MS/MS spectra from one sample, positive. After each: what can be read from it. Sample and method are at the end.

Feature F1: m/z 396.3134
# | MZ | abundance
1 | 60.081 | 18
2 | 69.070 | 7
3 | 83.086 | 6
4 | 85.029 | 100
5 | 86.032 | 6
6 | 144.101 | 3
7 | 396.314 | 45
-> Ion formula C23H42NO4+; adduct and structure open. Likely class: Fatty Acyls. Confidence 1.00. RT = 14.5 min.
Fragment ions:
  60.081 = C3H10N+
  69.070 = C5H9+
  83.086 = C6H11+
  85.029 = C4H5O2+
  396.314 = precursor

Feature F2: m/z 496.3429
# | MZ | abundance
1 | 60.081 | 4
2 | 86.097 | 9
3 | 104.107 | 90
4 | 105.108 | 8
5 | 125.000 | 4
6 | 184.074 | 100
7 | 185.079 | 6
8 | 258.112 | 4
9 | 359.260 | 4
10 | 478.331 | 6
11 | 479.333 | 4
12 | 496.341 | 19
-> lysophosphatidylcholine; LPC 16:0; C24H50NO7P; [M+H]+. The spectrum gives chain length, not branching or attachment site. RT = 14.5 min.
Fragment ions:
  86.097 = C5H12N+
  104.107 = C5H14NO+
  478.331 = C24H49NO6P+ (loss of H2O)
  496.341 = precursor

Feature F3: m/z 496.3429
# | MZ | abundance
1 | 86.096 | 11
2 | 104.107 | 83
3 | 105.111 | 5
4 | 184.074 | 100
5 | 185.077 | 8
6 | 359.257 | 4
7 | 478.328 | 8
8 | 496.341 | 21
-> Level 3: LPC 16:0 | C24H50NO7P | [M+H]+. RT = 14.5 min.
Fragment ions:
  86.096 = C5H12N+
  104.107 = C5H14NO+
  184.074 = C5H15NO4P+
  478.328 = C24H49NO6P+ (loss of H2O)
  496.341 = precursor

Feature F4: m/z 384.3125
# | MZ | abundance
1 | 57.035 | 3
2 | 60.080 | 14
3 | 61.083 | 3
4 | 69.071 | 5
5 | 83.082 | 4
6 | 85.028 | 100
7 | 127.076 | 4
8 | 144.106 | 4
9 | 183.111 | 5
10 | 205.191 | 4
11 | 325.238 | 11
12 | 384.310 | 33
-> [M+H]+ of CAR 15:1, C22H41NO4 (rule-based lipid annotation). RT = 14.6 min.
Fragment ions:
  60.080 = C3H10N+
  69.071 = C5H9+
  85.028 = C4H5O2+
  127.076 = C7H11O2+
  325.238 = C19H33O4+ (loss of C3H9N)
  384.310 = precursor

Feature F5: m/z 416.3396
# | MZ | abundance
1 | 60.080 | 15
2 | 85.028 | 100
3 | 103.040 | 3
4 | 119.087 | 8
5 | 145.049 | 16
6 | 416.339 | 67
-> acylcarnitine; CAR 16:0;O; C23H45NO5; [M+H]+. Only the carbons, unsaturation and extra oxygens of the chain are known. RT = 14.6 min.
Fragment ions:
  60.080 = C3H10N+
  85.028 = C4H5O2+
  145.049 = C6H9O4+
  416.339 = precursor

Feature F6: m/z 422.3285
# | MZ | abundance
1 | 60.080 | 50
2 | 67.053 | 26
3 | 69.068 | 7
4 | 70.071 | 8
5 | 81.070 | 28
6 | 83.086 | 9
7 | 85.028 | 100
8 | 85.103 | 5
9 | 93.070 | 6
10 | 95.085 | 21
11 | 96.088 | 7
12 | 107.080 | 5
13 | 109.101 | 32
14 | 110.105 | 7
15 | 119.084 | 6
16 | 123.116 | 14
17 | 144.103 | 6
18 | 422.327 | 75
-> Ion formula C25H44NO4+; adduct and structure open. Likely class: Fatty Acyls. Confidence 1.00. RT = 14.6 min.
Fragment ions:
  60.080 = C3H10N+
  67.053 = C5H7+
  81.070 = C6H9+
  83.086 = C6H11+
  85.028 = C4H5O2+
  93.070 = C7H9+
  95.085 = C7H11+
  109.101 = C8H13+
  123.116 = C9H15+
  144.103 = C7H14NO2+
  422.327 = precursor

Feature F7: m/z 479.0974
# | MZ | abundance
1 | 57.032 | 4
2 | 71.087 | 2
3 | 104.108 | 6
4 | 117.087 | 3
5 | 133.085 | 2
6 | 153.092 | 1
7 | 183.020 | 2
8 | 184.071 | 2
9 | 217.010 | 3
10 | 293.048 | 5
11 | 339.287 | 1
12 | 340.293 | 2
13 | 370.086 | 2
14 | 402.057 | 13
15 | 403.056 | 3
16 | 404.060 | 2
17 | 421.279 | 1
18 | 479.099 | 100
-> Unknown. RT = 14.7 min

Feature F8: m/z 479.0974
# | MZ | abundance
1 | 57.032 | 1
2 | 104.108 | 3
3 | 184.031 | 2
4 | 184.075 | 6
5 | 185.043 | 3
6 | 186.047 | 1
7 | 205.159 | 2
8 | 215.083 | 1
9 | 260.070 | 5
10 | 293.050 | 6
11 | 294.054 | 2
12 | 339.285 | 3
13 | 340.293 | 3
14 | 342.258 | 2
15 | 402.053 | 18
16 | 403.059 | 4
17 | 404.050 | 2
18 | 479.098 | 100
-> Unknown. RT = 14.7 min

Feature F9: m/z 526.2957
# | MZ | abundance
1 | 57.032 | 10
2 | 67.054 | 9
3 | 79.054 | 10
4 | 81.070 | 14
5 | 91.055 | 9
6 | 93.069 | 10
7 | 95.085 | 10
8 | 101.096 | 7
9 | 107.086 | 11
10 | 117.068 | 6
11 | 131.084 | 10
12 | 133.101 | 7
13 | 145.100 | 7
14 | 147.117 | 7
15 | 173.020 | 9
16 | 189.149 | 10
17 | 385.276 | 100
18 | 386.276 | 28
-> [M+H]+ of LPE 22:6, C27H44NO7P (rule-based lipid annotation). Double-bond position and branching are not determined. RT = 14.8 min.
Fragment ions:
  67.054 = C5H7+
  79.054 = C6H7+
  81.070 = C6H9+
  91.055 = C7H7+
  93.069 = C7H9+
  95.085 = C7H11+
  101.096 = C6H13O+
  107.086 = C8H11+
  133.101 = C10H13+
  147.117 = C11H15+
  173.020 = C3H10O6P+
  189.149 = C10H21O3+

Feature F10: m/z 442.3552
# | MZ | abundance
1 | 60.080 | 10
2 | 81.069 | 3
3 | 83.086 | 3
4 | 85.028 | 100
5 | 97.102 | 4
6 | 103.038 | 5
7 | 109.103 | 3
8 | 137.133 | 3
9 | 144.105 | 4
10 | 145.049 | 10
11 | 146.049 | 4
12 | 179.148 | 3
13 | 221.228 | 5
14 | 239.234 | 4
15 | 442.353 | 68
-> acylcarnitine; CAR 18:1;O; C25H47NO5; [M+H]+. The places of the oxygens and of any double bond are not determined. RT = 14.8 min.
Fragment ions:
  60.080 = C3H10N+
  85.028 = C4H5O2+
  103.038 = C4H7O3+
  145.049 = C6H9O4+
  442.353 = precursor

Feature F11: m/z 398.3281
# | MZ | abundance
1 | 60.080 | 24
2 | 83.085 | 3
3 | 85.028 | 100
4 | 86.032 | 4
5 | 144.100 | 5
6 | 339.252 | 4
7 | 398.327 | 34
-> Lipid: CAR 16:1 (C23H43NO4, [M+H]+). RT = 14.8 min.
Fragment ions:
  60.080 = C3H10N+
  85.028 = C4H5O2+
  339.252 = C20H35O4+ (loss of C3H9N)
  398.327 = precursor

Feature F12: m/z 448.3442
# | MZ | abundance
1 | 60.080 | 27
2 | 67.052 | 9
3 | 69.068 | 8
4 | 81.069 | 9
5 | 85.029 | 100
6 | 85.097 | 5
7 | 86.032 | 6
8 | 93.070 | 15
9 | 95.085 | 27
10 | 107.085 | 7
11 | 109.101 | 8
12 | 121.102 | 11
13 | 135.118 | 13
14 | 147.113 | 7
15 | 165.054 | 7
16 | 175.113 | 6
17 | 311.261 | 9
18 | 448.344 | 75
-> C27H45NO4, [M+H]+: CAR 20:4 or an isomer (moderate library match). RT = 14.9 min.
Fragment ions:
  60.080 = C3H10N+
  85.029 = C4H5O2+
  93.070 = C7H9+
  95.085 = C7H11+
  107.085 = C8H11+
  109.101 = C8H13+
  135.118 = C10H15+
  448.344 = precursor

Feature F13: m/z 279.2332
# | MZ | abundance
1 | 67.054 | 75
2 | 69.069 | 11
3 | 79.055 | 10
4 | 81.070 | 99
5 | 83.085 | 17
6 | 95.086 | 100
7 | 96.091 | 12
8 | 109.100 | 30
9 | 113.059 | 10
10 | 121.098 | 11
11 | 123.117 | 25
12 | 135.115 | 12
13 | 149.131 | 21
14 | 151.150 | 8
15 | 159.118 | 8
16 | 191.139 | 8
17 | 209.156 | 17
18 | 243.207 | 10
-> Ion formula C18H31O2+; adduct and structure open. Likely class: Fatty Acyls. Confidence 1.00. RT = 14.9 min.
Fragment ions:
  67.054 = C5H7+
  69.069 = C5H9+
  79.055 = C6H7+
  81.070 = C6H9+
  83.085 = C6H11+
  95.086 = C7H11+
  109.100 = C8H13+
  113.059 = C6H9O2+
  123.117 = C9H15+

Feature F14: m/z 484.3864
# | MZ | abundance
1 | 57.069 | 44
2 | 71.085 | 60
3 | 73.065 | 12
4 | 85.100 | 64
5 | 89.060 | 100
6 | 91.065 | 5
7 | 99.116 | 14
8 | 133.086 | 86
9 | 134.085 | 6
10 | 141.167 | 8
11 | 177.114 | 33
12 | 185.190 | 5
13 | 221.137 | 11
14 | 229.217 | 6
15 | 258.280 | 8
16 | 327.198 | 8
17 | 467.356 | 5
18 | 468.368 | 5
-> Ion formula C24H54NO8+; adduct and structure open. Likely class: Organooxygen compounds. Confidence 1.00. RT = 15.0 min.
Fragment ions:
  57.069 = C4H9+
  71.085 = C5H11+
  73.065 = C4H9O+
  85.100 = C6H13+
  89.060 = C4H9O2+
  99.116 = C7H15+
  133.086 = C6H13O3+
  177.114 = C11H15NO+•
  185.190 = C12H25O+
  229.217 = C14H29O2+
  258.280 = C16H36NO+
  467.356 = C24H51O8+ (loss of NH3)

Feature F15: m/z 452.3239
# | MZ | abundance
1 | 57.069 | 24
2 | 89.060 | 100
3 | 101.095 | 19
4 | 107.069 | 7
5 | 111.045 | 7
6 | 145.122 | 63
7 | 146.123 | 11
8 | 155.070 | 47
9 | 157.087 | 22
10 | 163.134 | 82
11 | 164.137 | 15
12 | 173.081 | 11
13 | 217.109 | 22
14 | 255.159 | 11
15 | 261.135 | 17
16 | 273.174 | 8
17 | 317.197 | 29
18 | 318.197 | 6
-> Ion formula C22H46NO8+; adduct and structure open. Confidence 0.99. RT = 15.0 min.
Fragment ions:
  57.069 = C4H9+
  89.060 = C4H9O2+
  101.095 = C6H13O+
  145.122 = C8H17O2+
  155.070 = C8H11O3+
  163.134 = C8H19O3+
  173.081 = C8H13O4+
  217.109 = C13H15NO2+•

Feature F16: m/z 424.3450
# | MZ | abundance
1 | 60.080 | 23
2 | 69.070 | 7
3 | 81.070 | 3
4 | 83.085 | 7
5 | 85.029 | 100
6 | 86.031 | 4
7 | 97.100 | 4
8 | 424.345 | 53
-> Ion formula C25H46NO4+; adduct and structure open. Likely class: Fatty Acyls. Confidence 1.00. RT = 15.0 min.
Fragment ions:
  60.080 = C3H10N+
  69.070 = C5H9+
  83.085 = C6H11+
  85.029 = C4H5O2+
  424.345 = precursor

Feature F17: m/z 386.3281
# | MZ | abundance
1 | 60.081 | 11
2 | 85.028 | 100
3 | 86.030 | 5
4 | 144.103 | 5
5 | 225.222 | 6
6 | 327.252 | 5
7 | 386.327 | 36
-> acylcarnitine; CAR 15:0; C22H43NO4; [M+H]+. The spectrum gives chain length, not branching or attachment site. RT = 15.0 min.
Fragment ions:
  60.081 = C3H10N+
  85.028 = C4H5O2+
  225.222 = C15H29O+
  327.252 = C19H35O4+ (loss of C3H9N)
  386.327 = precursor

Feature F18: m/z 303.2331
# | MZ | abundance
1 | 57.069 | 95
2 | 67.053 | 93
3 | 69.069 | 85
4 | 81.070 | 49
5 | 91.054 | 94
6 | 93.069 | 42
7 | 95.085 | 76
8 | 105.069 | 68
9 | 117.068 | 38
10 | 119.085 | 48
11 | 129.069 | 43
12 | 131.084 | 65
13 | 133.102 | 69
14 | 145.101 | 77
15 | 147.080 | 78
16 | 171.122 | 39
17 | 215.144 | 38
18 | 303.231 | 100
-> Ion formula C20H31O2+; adduct and structure open. Confidence 1.00. RT = 15.0 min.
Fragment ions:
  57.069 = C4H9+
  81.070 = C6H9+
  91.054 = C7H7+
  93.069 = C7H9+
  95.085 = C7H11+
  105.069 = C8H9+
  119.085 = C9H11+
  133.102 = C10H13+
  145.101 = C11H13+
  147.080 = C10H11O+
  303.231 = precursor

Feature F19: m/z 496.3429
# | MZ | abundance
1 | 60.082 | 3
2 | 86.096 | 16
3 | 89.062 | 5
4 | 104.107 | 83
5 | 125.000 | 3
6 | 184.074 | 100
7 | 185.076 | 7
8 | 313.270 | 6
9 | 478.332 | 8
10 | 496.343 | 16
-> [M+H]+ of LPC 16:0, C24H50NO7P (rule-based lipid annotation). RT = 15.0 min.
Fragment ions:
  86.096 = C5H12N+
  104.107 = C5H14NO+
  496.343 = precursor

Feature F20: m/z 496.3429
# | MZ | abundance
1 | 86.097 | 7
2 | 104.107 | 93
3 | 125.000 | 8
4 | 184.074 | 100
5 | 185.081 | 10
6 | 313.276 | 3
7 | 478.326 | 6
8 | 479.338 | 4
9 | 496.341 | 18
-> Fragments are those of a lysophosphatidylcholine. Mass fits LPC 16:0, C24H50NO7P, as [M+H]+. The spectrum gives chain length, not branching or attachment site. RT = 15.0 min.
Fragment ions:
  86.097 = C5H12N+
  104.107 = C5H14NO+
  125.000 = C2H6O4P+
  184.074 = C5H15NO4P+
  185.081 = C9H13O4+
  496.341 = precursor

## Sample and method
Species: Homo sapiens
MS platform: 6545 Q-TOF LC/MS
Sample metadata: material: lung cancer cell lysate; strain: A549
Study: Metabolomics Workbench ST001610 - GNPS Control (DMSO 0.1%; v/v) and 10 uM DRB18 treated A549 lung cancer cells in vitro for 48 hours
